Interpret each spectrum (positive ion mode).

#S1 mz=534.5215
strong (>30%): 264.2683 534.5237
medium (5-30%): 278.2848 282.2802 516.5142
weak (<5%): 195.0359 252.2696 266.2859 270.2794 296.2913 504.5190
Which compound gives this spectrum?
Ion formula C35H68NO2+; adduct and structure open. RT 418 s.
Fragment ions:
  252.2696 C17H34N+
  264.2683 C18H34N+
  266.2859 C18H36N+
  270.2794 C17H36NO+
  278.2848 C19H36N+
  282.2802 C18H36NO+
  516.5142 C35H66NO+
  534.5237 precursor

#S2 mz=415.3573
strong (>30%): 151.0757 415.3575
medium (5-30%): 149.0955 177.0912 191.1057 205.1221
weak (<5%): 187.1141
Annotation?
Ion formula C28H47O2+; adduct and structure open. RT 425 s.
Fragment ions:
  149.0955 C10H13O+
  151.0757 C9H11O2+
  177.0912 C11H13O2+
  191.1057 C12H15O2+
  205.1221 C13H17O2+
  415.3575 precursor
Ranked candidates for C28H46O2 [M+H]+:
  CC(C)=CCCC(C)CCCC(C)CCCC1(C)CCc2cc(O)c(C)c(C)c2O1, p=0.08
  CC(C)=CCCC(C)CCCC(C)CCCC1(C)CCc2c(C)c(O)cc(C)c2O1, p=0.07
  not listed, p=0.85

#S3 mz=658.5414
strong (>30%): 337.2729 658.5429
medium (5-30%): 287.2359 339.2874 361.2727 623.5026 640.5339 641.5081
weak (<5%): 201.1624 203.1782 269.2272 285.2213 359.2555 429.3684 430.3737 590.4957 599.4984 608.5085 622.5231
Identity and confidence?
Fragments are those of a diacylglycerol. Mass fits DG 18:2_20:4, C41H68O5, as [M+NH4]+. RT 431 s.
Fragment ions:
  269.2272 C20H29+
  285.2213 C20H29O+
  287.2359 C20H31O+
  337.2729 C21H37O3+
  361.2727 C23H37O3+
  590.4957 C40H64NO2+
  608.5085 C40H66NO3+
  622.5231 C41H68NO3+
  623.5026 C41H67O4+
  640.5339 C41H70NO4+
  658.5429 precursor

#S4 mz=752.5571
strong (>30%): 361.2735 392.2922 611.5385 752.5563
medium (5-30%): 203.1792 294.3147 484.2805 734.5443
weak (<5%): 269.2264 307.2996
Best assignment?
[M+H]+ of PE O-38:5, C43H78NO7P. RT 434 s.
Fragment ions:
  203.1792 C15H23+
  269.2264 C20H29+
  294.3147 C20H40N+
  307.2996 C21H39O+
  361.2735 C23H37O3+
  392.2922 C20H43NO4P+
  484.2805 C25H43NO6P+
  611.5385 C41H71O3+
  752.5563 precursor

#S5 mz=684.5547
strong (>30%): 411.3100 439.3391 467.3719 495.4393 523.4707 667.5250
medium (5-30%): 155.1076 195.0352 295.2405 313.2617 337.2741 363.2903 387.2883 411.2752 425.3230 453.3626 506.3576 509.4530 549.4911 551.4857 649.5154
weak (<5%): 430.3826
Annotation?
Lipid: DG 40:7 (C43H70O5, [M+NH4]+). RT 437 s.
Fragment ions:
  155.1076 C9H15O2+
  295.2405 C22H31+
  337.2741 C21H37O3+
  363.2903 C23H39O3+
  387.2883 C25H39O3+
  411.2752 C26H37NO3+•
  411.3100 C24H43O5+
  467.3719 C28H51O5+
  495.4393 C31H59O4+
  523.4707 C33H63O4+
  551.4857 C38H63O2+

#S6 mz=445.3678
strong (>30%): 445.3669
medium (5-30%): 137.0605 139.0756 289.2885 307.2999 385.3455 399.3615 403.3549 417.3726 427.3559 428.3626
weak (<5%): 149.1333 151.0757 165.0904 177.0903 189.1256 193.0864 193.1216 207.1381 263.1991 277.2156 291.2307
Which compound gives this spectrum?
Ion formula C29H49O3+; adduct and structure open. RT 443 s.
Fragment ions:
  137.0605 C8H9O2+
  139.0756 C8H11O2+
  149.1333 C11H17+
  151.0757 C9H11O2+
  165.0904 C10H13O2+
  177.0903 C11H13O2+
  193.0864 C11H13O3+
  193.1216 C12H17O2+
  207.1381 C13H19O2+
  277.2156 C18H29O2+
  289.2885 C21H37+
  291.2307 C19H31O2+
  307.2999 C21H39O+
  385.3455 C27H45O+
  399.3615 C28H47O+
  417.3726 C28H49O2+
  427.3559 C29H47O2+
  428.3626 C29H48O2+•
  445.3669 precursor

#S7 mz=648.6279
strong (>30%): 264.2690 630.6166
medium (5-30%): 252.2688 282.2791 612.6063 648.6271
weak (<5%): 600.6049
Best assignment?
Head-group and chain ions give ceramide: Cer 18:1;O2/24:1, C42H81NO3, [M+H]+. Double-bond positions are not determined. RT 503 s.
Fragment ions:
  252.2688 C17H34N+
  264.2690 C18H34N+
  282.2791 C18H36NO+
  600.6049 C41H78NO+
  612.6063 C42H78NO+
  630.6166 C42H80NO2+
  648.6271 precursor

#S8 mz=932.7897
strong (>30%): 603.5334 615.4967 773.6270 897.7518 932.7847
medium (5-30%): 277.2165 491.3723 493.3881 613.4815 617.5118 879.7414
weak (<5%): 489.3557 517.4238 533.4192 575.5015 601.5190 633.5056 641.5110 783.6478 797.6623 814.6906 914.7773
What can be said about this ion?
Formula C57H102O8 ([M+NH4]+), rings plus double bonds: 7. No structure assigned. RT 527 s.
Fragment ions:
  277.2165 C18H29O2+
  491.3723 C30H51O5+
  493.3881 C30H53O5+
  517.4238 C33H57O4+
  533.4192 C33H57O5+
  575.5015 C37H67O4+
  601.5190 C39H69O4+
  603.5334 C39H71O4+
  615.4967 C39H67O5+
  617.5118 C39H69O5+
  633.5056 C39H69O6+
  773.6270 C48H85O7+
  814.6906 C51H92NO6+
  879.7414 C57H99O6+
  897.7518 C57H101O7+
  914.7773 C57H104NO7+
  932.7847 precursor

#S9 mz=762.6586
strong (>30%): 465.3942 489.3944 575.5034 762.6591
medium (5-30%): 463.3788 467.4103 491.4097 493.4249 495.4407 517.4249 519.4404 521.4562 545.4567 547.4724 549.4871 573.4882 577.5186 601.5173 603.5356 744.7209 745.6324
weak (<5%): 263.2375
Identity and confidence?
[M+NH4]+ of TG 44:3, C47H84O6 (rule-based lipid annotation). RT 561 s.
Fragment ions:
  263.2375 C18H31O+
  463.3788 C29H51O4+
  465.3942 C29H53O4+
  467.4103 C29H55O4+
  489.3944 C31H53O4+
  491.4097 C31H55O4+
  493.4249 C31H57O4+
  495.4407 C31H59O4+
  517.4249 C33H57O4+
  519.4404 C33H59O4+
  521.4562 C33H61O4+
  545.4567 C35H61O4+
  547.4724 C35H63O4+
  549.4871 C35H65O4+
  573.4882 C37H65O4+
  575.5034 C37H67O4+
  577.5186 C37H69O4+
  601.5173 C39H69O4+
  603.5356 C39H71O4+
  745.6324 C47H85O6+
  762.6591 precursor

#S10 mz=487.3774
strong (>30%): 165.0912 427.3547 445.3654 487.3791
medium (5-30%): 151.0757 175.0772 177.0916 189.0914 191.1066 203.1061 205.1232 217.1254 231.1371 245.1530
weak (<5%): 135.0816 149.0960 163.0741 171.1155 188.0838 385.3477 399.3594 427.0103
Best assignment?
Ion formula C31H51O4+; adduct and structure open. Class: Prenol lipids. RT 576 s.
Fragment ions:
  135.0816 C9H11O+
  149.0960 C10H13O+
  151.0757 C9H11O2+
  165.0912 C10H13O2+
  177.0916 C11H13O2+
  189.0914 C12H13O2+
  191.1066 C12H15O2+
  203.1061 C13H15O2+
  205.1232 C13H17O2+
  231.1371 C15H19O2+
  245.1530 C16H21O2+
  385.3477 C27H45O+
  445.3654 C29H49O3+
  487.3791 precursor

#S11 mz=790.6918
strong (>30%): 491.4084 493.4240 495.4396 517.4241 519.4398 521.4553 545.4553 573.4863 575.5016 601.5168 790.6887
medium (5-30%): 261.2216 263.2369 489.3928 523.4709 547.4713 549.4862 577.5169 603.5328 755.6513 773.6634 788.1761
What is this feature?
Lipid: TG 46:3 (C49H88O6, [M+NH4]+). RT 579 s.
Fragment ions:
  261.2216 C18H29O+
  263.2369 C18H31O+
  489.3928 C31H53O4+
  491.4084 C31H55O4+
  493.4240 C31H57O4+
  495.4396 C31H59O4+
  517.4241 C33H57O4+
  519.4398 C33H59O4+
  521.4553 C33H61O4+
  523.4709 C33H63O4+
  545.4553 C35H61O4+
  547.4713 C35H63O4+
  549.4862 C35H65O4+
  573.4863 C37H65O4+
  575.5016 C37H67O4+
  577.5169 C37H69O4+
  601.5168 C39H69O4+
  603.5328 C39H71O4+
  755.6513 C49H87O5+
  773.6634 C49H89O6+
  790.6887 precursor

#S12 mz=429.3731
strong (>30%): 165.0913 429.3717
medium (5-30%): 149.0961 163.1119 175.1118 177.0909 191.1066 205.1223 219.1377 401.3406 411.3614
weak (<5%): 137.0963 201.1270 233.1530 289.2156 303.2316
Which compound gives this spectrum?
Ion formula C29H49O2+; adduct and structure open. RT 583 s.
Fragment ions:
  137.0963 C9H13O+
  149.0961 C10H13O+
  163.1119 C11H15O+
  165.0913 C10H13O2+
  175.1118 C12H15O+
  177.0909 C11H13O2+
  191.1066 C12H15O2+
  201.1270 C14H17O+
  205.1223 C13H17O2+
  219.1377 C14H19O2+
  233.1530 C15H21O2+
  289.2156 C19H29O2+
  303.2316 C20H31O2+
  401.3406 C27H45O2+
  411.3614 C29H47O+
  429.3717 precursor

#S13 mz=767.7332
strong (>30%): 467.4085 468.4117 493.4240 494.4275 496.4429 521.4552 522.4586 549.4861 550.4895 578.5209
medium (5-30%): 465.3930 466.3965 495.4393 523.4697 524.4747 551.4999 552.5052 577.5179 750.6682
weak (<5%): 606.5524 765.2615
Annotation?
Unassigned. RT 585 s.

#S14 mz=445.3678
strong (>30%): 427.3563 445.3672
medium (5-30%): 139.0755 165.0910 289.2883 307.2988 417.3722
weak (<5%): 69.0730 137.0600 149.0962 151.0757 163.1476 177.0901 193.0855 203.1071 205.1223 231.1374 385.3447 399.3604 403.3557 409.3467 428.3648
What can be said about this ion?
Ion formula C29H49O3+; adduct and structure open. RT 586 s.
Fragment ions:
  137.0600 C8H9O2+
  139.0755 C8H11O2+
  149.0962 C10H13O+
  151.0757 C9H11O2+
  163.1476 C12H19+
  165.0910 C10H13O2+
  177.0901 C11H13O2+
  193.0855 C11H13O3+
  203.1071 C13H15O2+
  205.1223 C13H17O2+
  231.1374 C15H19O2+
  289.2883 C21H37+
  307.2988 C21H39O+
  385.3447 C27H45O+
  399.3604 C28H47O+
  403.3557 C27H47O2+
  409.3467 C29H45O+
  417.3722 C28H49O2+
  427.3563 C29H47O2+
  445.3672 precursor

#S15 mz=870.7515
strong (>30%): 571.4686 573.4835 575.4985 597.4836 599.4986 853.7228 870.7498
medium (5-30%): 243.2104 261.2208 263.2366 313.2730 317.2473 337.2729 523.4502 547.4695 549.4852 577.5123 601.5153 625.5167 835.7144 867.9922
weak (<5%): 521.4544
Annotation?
[M+NH4]+ of TG 52:5, C55H96O6 (rule-based lipid annotation). RT 597 s.
Fragment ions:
  243.2104 C18H27+
  261.2208 C18H29O+
  263.2366 C18H31O+
  313.2730 C19H37O3+
  317.2473 C21H33O2+
  337.2729 C21H37O3+
  521.4544 C33H61O4+
  523.4502 C36H59O2+
  547.4695 C35H63O4+
  549.4852 C35H65O4+
  625.5167 C41H69O4+
  835.7144 C55H95O5+
  870.7498 precursor

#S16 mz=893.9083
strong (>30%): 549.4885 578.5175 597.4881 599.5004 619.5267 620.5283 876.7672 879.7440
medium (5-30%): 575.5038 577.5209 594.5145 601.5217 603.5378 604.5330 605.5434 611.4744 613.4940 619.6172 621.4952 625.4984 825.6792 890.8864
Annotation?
No confident match or formula. RT 600 s.

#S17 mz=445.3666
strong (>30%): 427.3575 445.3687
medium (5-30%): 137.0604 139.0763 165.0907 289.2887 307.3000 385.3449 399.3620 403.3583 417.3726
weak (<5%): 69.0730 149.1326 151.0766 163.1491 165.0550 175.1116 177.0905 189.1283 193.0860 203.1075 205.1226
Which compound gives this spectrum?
Ion formula C29H49O3+; adduct and structure open. RT 601 s.
Fragment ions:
  137.0604 C8H9O2+
  139.0763 C8H11O2+
  149.1326 C11H17+
  151.0766 C9H11O2+
  163.1491 C12H19+
  165.0550 C9H9O3+
  165.0907 C10H13O2+
  175.1116 C12H15O+
  177.0905 C11H13O2+
  189.1283 C13H17O+
  193.0860 C11H13O3+
  203.1075 C13H15O2+
  205.1226 C13H17O2+
  289.2887 C21H37+
  307.3000 C21H39O+
  385.3449 C27H45O+
  399.3620 C28H47O+
  403.3583 C27H47O2+
  417.3726 C28H49O2+
  427.3575 C29H47O2+
  445.3687 precursor

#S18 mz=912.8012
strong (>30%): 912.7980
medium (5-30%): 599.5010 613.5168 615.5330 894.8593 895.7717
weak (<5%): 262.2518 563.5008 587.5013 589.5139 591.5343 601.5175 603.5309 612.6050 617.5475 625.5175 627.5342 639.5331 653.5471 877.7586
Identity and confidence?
Lipid: TG 55:5 (C58H102O6, [M+NH4]+). RT 618 s.
Fragment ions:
  262.2518 C18H32N+
  563.5008 C36H67O4+
  587.5013 C38H67O4+
  591.5343 C38H71O4+
  599.5010 C39H67O4+
  601.5175 C39H69O4+
  613.5168 C40H69O4+
  615.5330 C40H71O4+
  617.5475 C40H73O4+
  625.5175 C41H69O4+
  627.5342 C41H71O4+
  639.5331 C42H71O4+
  653.5471 C43H73O4+
  895.7717 C58H103O6+
  912.7980 precursor

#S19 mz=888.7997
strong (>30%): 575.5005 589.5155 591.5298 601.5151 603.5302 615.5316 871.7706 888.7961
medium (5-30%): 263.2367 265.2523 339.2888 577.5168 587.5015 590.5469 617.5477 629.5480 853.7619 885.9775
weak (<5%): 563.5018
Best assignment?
Lipid: TG 53:3 (C56H102O6, [M+NH4]+). RT 625 s.
Fragment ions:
  263.2367 C18H31O+
  265.2523 C18H33O+
  339.2888 C21H39O3+
  563.5018 C36H67O4+
  575.5005 C37H67O4+
  577.5168 C37H69O4+
  587.5015 C38H67O4+
  615.5316 C40H71O4+
  617.5477 C40H73O4+
  629.5480 C41H73O4+
  853.7619 C56H101O5+
  871.7706 C56H103O6+
  888.7961 precursor

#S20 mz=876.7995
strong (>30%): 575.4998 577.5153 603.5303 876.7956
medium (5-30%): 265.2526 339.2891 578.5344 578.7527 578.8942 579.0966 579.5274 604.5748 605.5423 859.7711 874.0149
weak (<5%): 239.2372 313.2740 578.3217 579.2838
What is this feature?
[M+NH4]+ of TG 52:2, C55H102O6 (rule-based lipid annotation). RT 638 s.
Fragment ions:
  239.2372 C16H31O+
  265.2526 C18H33O+
  313.2740 C19H37O3+
  339.2891 C21H39O3+
  605.5423 C38H71NO4+•
  859.7711 C55H103O6+
  876.7956 precursor

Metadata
Source: Homo sapiens
Method: QTOF positive mode
Material: white subcutaneous adipose tissue
Dataset: Metabolomics Workbench ST000662 - GNPS - Lipidomics of hormone-sensitive lipase variants
